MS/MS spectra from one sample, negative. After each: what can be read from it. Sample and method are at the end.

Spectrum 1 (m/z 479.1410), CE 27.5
59.0138 ... 100 C2H3O2-
69.0344 ... 4 C4H5O-
69.0955 ... 10
69.0997 ... 8
71.0139 ... 47 C3H3O2-
73.0294 ... 4 C3H5O2-
85.0295 ... 5 C4H5O2-
89.0245 ... 60 C3H5O3-
97.0295 ... 7 C5H5O2-
101.0243 ... 9 C4H5O3-
113.0245 ... 6 C5H5O3-
125.0247 ... 29 C6H5O3-
131.0353 ... 10 C5H7O4-
149.0456 ... 13 C5H9O5-
293.0876 ... 20 C11H17O9-
What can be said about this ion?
Likely formula C18H26O12 ([M+HCOO]-, ion C19H27O14-). Class: Organooxygen compounds.

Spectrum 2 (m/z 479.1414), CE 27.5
59.0138 ... 100 C2H3O2-
61.9883 ... 26
69.0345 ... 9 C4H5O-
71.0139 ... 88 C3H3O2-
73.0295 ... 7 C3H5O2-
75.0088 ... 10 C2H3O3-
83.0142 ... 7 C4H3O2-
85.0297 ... 14 C4H5O2-
89.0245 ... 91 C3H5O3-
93.0348 ... 7 C6H5O-
97.0296 ... 12 C5H5O2-
101.0246 ... 24 C4H5O3-
112.0404 ... 10
113.0243 ... 9 C5H5O3-
119.0354 ... 9 C4H7O4-
125.0246 ... 52 C6H5O3-
131.0353 ... 28 C5H7O4-
133.0298 ... 17 C8H5O2-
136.9915 ... 9
149.0455 ... 23 C5H9O5-
168.0058 ... 7
177.0198 ... 10 C9H5O4-
184.0616 ... 9
191.0565 ... 21 C7H11O6-
193.0511 ... 8 C10H9O4-
243.9352 ... 7
281.1394 ... 9 C15H21O5-
293.0879 ... 44 C11H17O9-
387.4370 ... 7
479.1361 ... 14 precursor
What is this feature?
Composition C19H27O14-; not identified further. Class: Organooxygen compounds.

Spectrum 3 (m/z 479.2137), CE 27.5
57.0345 ... 28 C3H5O-
59.0139 ... 46 C2H3O2-
71.0139 ... 33 C3H3O2-
73.0294 ... 4 C3H5O2-
85.0295 ... 6 C4H5O2-
89.0245 ... 33 C3H5O3-
101.0245 ... 14 C4H5O3-
113.0247 ... 8 C5H5O3-
125.0246 ... 23 C6H5O3-
125.0974 ... 5 C8H13O-
131.0352 ... 7 C5H7O4-
149.0458 ... 8 C5H9O5-
152.0117 ... 5
161.0454 ... 6 C6H9O5-
185.1185 ... 100 C10H17O3-
289.0714 ... 8
293.0882 ... 6 C11H17O9-
317.0668 ... 7
419.2295 ... 16
Annotation?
Composition C21H35O12-; not identified further.

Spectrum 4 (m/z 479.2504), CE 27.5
57.0345 ... 12 C3H5O-
59.0139 ... 98 C2H3O2-
61.9883 ... 6
69.0031 ... 15
71.0139 ... 59 C3H3O2-
73.0296 ... 11 C3H5O2-
83.0140 ... 9 C4H3O2-
85.0296 ... 16 C4H5O2-
89.0246 ... 44 C3H5O3-
95.0140 ... 11 C5H3O2-
99.0091 ... 5 C4H3O3-
101.0245 ... 36 C4H5O3-
113.0245 ... 25 C5H5O3-
119.0353 ... 14 C4H7O4-
124.0167 ... 14 C6H4O3-•
125.0246 ... 44 C6H5O3-
131.0353 ... 4 C5H7O4-
151.0041 ... 11
152.0118 ... 17 C7H4O4-•
161.0457 ... 30 C6H9O5-
165.0197 ... 7 C8H5O4-
178.9984 ... 9
179.0567 ... 8 C6H11O6-
185.1184 ... 21 C10H17O3-
191.0568 ... 9 C7H11O6-
231.0667 ... 4 C13H11O4-
257.1756 ... 4 C14H25O4-
271.0251 ... 5
273.0776 ... 5
289.0721 ... 31
316.0216 ... 8
317.0672 ... 39
317.1106 ... 5
419.2287 ... 100 C20H35O9- loss of C2H4O2
420.2327 ... 8
479.2548 ... 5 precursor
Identity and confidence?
Composition C22H39O11-; not identified further.

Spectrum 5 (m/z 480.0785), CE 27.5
61.9883 ... 100
68.9979 ... 17 C3HO2-
134.0375 ... 5
191.0564 ... 36 C7H11O6-
227.0348 ... 11 C13H7O4-
255.0302 ... 19
284.0327 ... 21 C15H8O6-•
285.0400 ... 12 C15H9O6-
417.0823 ... 23
Best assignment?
The ion is best explained as C20H18NO13-.

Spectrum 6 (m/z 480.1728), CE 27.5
59.0138 ... 13 C2H3O2-
61.9884 ... 100
71.0140 ... 9 C3H3O2-
71.0501 ... 5 C4H7O-
89.0245 ... 11 C3H5O3-
97.0296 ... 9 C5H5O2-
101.0246 ... 6 C4H5O3-
109.0295 ... 9 C6H5O2-
125.0245 ... 4 C6H5O3-
139.0403 ... 60 C7H7O3-
149.0453 ... 5 C5H9O5-
153.0195 ... 16 C7H5O4-
165.0192 ... 6 C8H5O4-
191.0563 ... 4 C7H11O6-
345.0826 ... 18 C14H17O10-
What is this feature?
Formula only (level 4): ion C19H30NO13-; adduct uncertain.

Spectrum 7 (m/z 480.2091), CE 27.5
59.0139 ... 27 C2H3O2-
61.9884 ... 66
71.0139 ... 22 C3H3O2-
89.0246 ... 37 C3H5O3-
96.9602 ... 5
101.0244 ... 12 C4H5O3-
113.0248 ... 6 C5H5O3-
125.0247 ... 28 C6H5O3-
131.0352 ... 21 C5H7O4-
135.0456 ... 5 C8H7O2-
143.1079 ... 100 C8H15O2-
149.0459 ... 16 C5H9O5-
173.0457 ... 6 C7H9O5-
191.0569 ... 10 C7H11O6-
231.1028 ... 16 C14H15O3-
293.0888 ... 16 C11H17O9-
319.1223 ... 6
437.2045 ... 7 C19H33O11- loss of HNCO
Which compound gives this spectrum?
Composition C20H34NO12-; not identified further.

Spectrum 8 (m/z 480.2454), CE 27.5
61.9884 ... 100
93.0348 ... 4 C6H5O-
Which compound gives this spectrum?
Level 4: C21H38NO11-.

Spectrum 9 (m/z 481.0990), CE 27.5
71.0502 ... 12 C4H7O-
95.0503 ... 21 C6H7O-
97.0296 ... 29 C5H5O2-
109.0296 ... 55 C6H5O2-
137.0245 ... 8 C7H5O3-
139.0403 ... 66 C7H7O3-
153.0195 ... 100 C7H5O4-
165.0195 ... 39 C8H5O4-
183.0300 ... 78 C8H7O5-
315.0724 ... 52 C13H15O9-
481.0995 ... 8 precursor
Identity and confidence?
Composition C21H21O13-; not identified further. Class: Tannins.

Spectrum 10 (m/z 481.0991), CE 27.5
71.0502 ... 9 C4H7O-
97.0296 ... 11 C5H5O2-
109.0296 ... 18 C6H5O2-
139.0402 ... 100 C7H7O3-
153.0195 ... 32 C7H5O4-
165.0195 ... 12 C8H5O4-
345.0829 ... 38 C14H17O10-
What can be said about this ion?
Likely formula C21H22O13 ([M-H]-, ion C21H21O13-).

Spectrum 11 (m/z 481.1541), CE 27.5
120.9967 ... 100 C3H5O3S-
149.0608 ... 6 C9H9O2-
What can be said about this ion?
Best formula C23H30O9S as [M-H]-; not identified further.

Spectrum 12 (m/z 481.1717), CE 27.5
97.0661 ... 7 C6H9O-
134.0376 ... 100 C8H6O2-•
135.0460 ... 8 C8H7O2-
155.0355 ... 4 C7H7O4-
173.0457 ... 6 C7H9O5-
177.0196 ... 6 C9H5O4-
178.0273 ... 20 C9H6O4-•
231.1029 ... 5 C14H15O3-
275.0931 ... 5 C15H15O5-
307.1190 ... 87 C16H19O6-
308.1223 ... 6
Best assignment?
Likely formula C23H30O11 ([M-H]-, ion C23H29O11-).

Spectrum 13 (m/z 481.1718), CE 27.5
60.9931 ... 5 CHO3-
67.0190 ... 15 C4H3O-
71.0138 ... 4 C3H3O2-
87.0088 ... 19 C3H3O3-
93.0347 ... 100 C6H5O-
111.0453 ... 15 C6H7O2-
134.0376 ... 24 C8H6O2-•
173.0456 ... 60 C7H9O5-
178.0273 ... 10
307.1189 ... 5 C16H19O6-
449.1458 ... 10 C22H25O10- loss of CH4O
481.1717 ... 31 precursor
Which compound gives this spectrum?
Likely formula C23H30O11 ([M-H]-, ion C23H29O11-). Class: Organooxygen compounds.

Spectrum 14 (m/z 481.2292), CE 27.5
59.0139 ... 100 C2H3O2-
61.9883 ... 5
71.0139 ... 63 C3H3O2-
73.0296 ... 11 C3H5O2-
75.0087 ... 17 C2H3O3-
85.0295 ... 13 C4H5O2-
87.0090 ... 7 C3H3O3-
89.0245 ... 75 C3H5O3-
101.0245 ... 28 C4H5O3-
102.9055 ... 6
107.8528 ... 5
112.0527 ... 9
113.0244 ... 21 C5H5O3-
113.0612 ... 7 C6H9O2-
119.0352 ... 27 C4H7O4-
134.0739 ... 7
139.0401 ... 22 C7H7O3-
143.0352 ... 6 C6H7O4-
149.0974 ... 60 C10H13O-
161.0448 ... 9
167.1077 ... 89 C10H15O2-
179.0564 ... 22 C6H11O6-
189.0652 ... 7
230.8050 ... 6
241.1433 ... 11
259.1555 ... 19 C13H23O5-
326.2548 ... 5
345.0835 ... 8
421.2081 ... 68 C19H33O10- loss of C2H4O2
Annotation?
Composition C21H37O12-; not identified further.

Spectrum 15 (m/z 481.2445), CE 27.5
71.0138 ... 8 C3H3O2-
73.0294 ... 12 C3H5O2-
81.0345 ... 7 C5H5O-
83.0140 ... 5 C4H3O2-
83.0504 ... 19 C5H7O-
93.0347 ... 65 C6H5O-
109.0295 ... 20 C6H5O2-
111.0453 ... 100 C6H7O2-
137.0249 ... 18 C7H5O3-
139.0766 ... 16 C8H11O2-
153.0924 ... 7 C9H13O2-
155.0350 ... 13 C7H7O4-
171.1028 ... 12 C9H15O3-
173.0457 ... 36 C7H9O5-
197.1187 ... 7 C11H17O3-
209.1184 ... 29 C12H17O3-
289.1812 ... 14 C18H25O3-
307.1918 ... 61 C18H27O4-
308.1957 ... 4
325.2022 ... 37 C18H29O5-
What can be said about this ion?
Composition C25H37O9-; not identified further.

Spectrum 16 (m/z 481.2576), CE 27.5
69.0025 ... 12
78.9591 ... 52 O3P-
96.9699 ... 5 H2O4P-
152.9961 ... 73 C3H6O5P-
171.0065 ... 19 C3H8O6P-
245.0432 ... 100 C6H14O8P-
253.2175 ... 60 C16H29O2-
481.2580 ... 27 precursor
Annotation?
[M-H]- of LPG 16:1, C22H43O9P (rule-based lipid annotation). The chain is known only by its carbons and double bonds.

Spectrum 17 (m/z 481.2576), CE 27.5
78.9591 ... 40 O3P-
152.9960 ... 58 C3H6O5P-
171.0063 ... 15 C3H8O6P-
245.0433 ... 100 C6H14O8P-
253.2174 ... 63 C16H29O2-
481.2562 ... 25 precursor
What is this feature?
Level 3: LPG 16:1 | C22H43O9P | [M-H]-. The chain is known only by its carbons and double bonds.

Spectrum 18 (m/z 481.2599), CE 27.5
59.9853 ... 3
83.0500 ... 2 C5H7O-
95.0497 ... 1 C6H7O-
97.0295 ... 2 C5H5O2-
99.0454 ... 8 C5H7O2-
111.0454 ... 2 C6H7O2-
125.0975 ... 1 C8H13O-
138.0689 ... 6 C8H10O2-•
139.0767 ... 8 C8H11O2-
197.1188 ... 7 C11H17O3-
209.1184 ... 4 C12H17O3-
375.2673 ... 2
393.2828 ... 2
419.2556 ... 4
437.2695 ... 9 C28H37O4- loss of CO2
463.2465 ... 2
481.2592 ... 100 precursor
What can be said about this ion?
Ion formula probably C29H37O6-.

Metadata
Species named by the depositors: Schisandra chinensis
MS platform: Q Exactive
Project: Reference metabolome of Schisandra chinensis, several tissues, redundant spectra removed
